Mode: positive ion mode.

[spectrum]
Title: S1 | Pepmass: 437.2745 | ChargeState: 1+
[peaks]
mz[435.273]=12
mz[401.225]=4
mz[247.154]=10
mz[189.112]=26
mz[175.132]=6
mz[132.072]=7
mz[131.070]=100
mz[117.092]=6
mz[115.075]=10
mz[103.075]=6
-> Composition C21H41O9+; not identified further. Retention time: 260 s.
Assigned peaks: m/z 103.075 C5H11O2+; m/z 115.075 C6H11O2+; m/z 117.092 C6H13O2+; m/z 131.070 C6H11O3+; m/z 175.132 C9H19O3+; m/z 189.112 C9H17O4+; m/z 247.154 C12H23O5+

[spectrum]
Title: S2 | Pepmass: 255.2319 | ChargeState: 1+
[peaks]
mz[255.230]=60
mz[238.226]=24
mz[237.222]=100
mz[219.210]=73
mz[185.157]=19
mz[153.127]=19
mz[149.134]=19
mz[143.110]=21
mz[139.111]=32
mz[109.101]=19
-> Composition C16H31O2+; not identified further. Retention time: 357 s.
Assigned peaks: m/z 109.101 C8H13+; m/z 139.111 C9H15O+; m/z 153.127 C10H17O+; m/z 219.210 C16H27+ loss of 2 H2O; m/z 237.222 C16H29O+ loss of H2O; m/z 255.230 precursor

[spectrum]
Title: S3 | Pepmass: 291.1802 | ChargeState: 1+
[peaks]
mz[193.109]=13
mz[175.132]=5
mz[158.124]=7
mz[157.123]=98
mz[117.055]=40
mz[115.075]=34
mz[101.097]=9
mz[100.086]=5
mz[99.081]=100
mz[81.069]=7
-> Composition C14H27O6+; not identified further. Retention time: 241 s.
Assigned peaks: m/z 81.069 C6H9+; m/z 99.081 C6H11O+; m/z 101.097 C6H13O+; m/z 115.075 C6H11O2+; m/z 117.055 C5H9O3+; m/z 157.123 C9H17O2+; m/z 175.132 C9H19O3+

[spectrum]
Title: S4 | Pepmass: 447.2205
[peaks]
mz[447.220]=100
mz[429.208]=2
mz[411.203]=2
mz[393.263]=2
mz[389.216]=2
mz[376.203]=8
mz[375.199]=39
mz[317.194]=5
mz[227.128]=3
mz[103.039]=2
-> Not annotated. Retention time: 224 s.

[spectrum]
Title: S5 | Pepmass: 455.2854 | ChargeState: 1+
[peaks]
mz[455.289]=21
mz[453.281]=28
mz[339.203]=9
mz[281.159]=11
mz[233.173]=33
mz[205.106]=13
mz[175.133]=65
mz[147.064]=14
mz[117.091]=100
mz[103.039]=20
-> Likely formula C21H42O10 ([M+H]+, ion C21H43O10+). Retention time: 227 s.
Assigned peaks: m/z 103.039 C4H7O3+; m/z 117.091 C6H13O2+; m/z 147.064 C6H11O4+; m/z 175.133 C9H19O3+; m/z 205.106 C9H17O5+; m/z 233.173 C12H25O4+; m/z 281.159 C12H25O7+; m/z 339.203 C15H31O8+; m/z 455.289 precursor

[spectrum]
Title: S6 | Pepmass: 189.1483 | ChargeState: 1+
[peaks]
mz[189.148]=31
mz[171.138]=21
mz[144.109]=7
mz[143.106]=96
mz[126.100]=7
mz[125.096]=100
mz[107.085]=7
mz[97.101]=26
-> Likely formula C10H20O3 ([M+H]+, ion C10H21O3+). Likely class: Fatty Acyls. Retention time: 246 s.
Assigned peaks: m/z 97.101 C7H13+ loss of C3H8O3; m/z 107.085 C8H11+ loss of C2H10O3; m/z 125.096 C8H13O+ loss of C2H8O2; m/z 143.106 C8H15O2+ loss of C2H6O; m/z 171.138 C10H19O2+ loss of H2O; m/z 189.148 precursor
Ranked candidates for C10H20O3 [M+H]+: ethyl 8-hydroxyoctanoate, CCOC(=O)CCCCCCCO 0.44; r-ethyl-3-hydroxyoctanoate, CCCCCC(O)CC(=O)OCC 0.03; other 0.53

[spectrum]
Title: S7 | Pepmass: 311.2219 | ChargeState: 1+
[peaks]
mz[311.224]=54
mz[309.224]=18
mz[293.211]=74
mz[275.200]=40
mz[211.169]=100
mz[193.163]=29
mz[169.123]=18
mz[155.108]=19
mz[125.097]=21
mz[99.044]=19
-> Composition C18H31O4+; not identified further. Retention time: 235 s.
Assigned peaks: m/z 99.044 C5H7O2+; m/z 125.097 C8H13O+; m/z 155.108 C9H15O2+; m/z 169.123 C10H17O2+; m/z 211.169 C13H23O2+; m/z 275.200 C18H27O2+ loss of 2 H2O; m/z 293.211 C18H29O3+ loss of H2O; m/z 311.224 precursor

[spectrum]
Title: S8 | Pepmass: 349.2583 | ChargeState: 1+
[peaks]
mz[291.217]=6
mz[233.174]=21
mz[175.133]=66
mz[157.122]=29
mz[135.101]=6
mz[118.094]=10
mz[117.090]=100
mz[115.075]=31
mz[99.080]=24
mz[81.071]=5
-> Composition C18H37O6+; not identified further. Retention time: 404 s.
Assigned peaks: m/z 81.071 C6H9+; m/z 99.080 C6H11O+; m/z 115.075 C6H11O2+; m/z 117.090 C6H13O2+; m/z 135.101 C6H15O3+; m/z 157.122 C9H17O2+; m/z 175.133 C9H19O3+; m/z 233.174 C12H25O4+; m/z 291.217 C15H31O5+ loss of C3H6O

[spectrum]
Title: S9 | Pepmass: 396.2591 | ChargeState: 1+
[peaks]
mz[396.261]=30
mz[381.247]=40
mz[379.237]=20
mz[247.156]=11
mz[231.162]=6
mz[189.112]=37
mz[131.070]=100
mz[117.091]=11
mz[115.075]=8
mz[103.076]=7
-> Likely formula C18H34O8 ([M+NH4]+, ion C18H38NO8+). Retention time: 239 s.
Assigned peaks: m/z 103.076 C5H11O2+; m/z 115.075 C6H11O2+; m/z 117.091 C6H13O2+; m/z 131.070 C6H11O3+; m/z 189.112 C9H17O4+; m/z 247.156 C15H21NO2+•; m/z 396.261 precursor

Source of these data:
MS platform: maXis
Run type: blank
Data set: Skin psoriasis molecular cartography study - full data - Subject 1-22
Keywords: Skin, Psoriasis
